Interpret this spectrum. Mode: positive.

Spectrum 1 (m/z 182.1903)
dominant (>40%) at m/z 182.1902 [precursor].
intermediate (10-40%) at m/z 55.0544 [C4H7+] 83.0854 [C6H11+] 100.1119 [C6H14N+] 112.9664.
minor (<10%) at m/z 113.9632 116.9717 129.0739 139.9877 158.9725.
Annotation: The ion is C12H24N+. Likely class: Organonitrogen compounds. RT = 8.6 min

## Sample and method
Instrument: Q Exactive
Run type: blank
Title: BAAT knockout mouse metabolome
Keywords: Mouse, bile acid, BAAT
MassIVE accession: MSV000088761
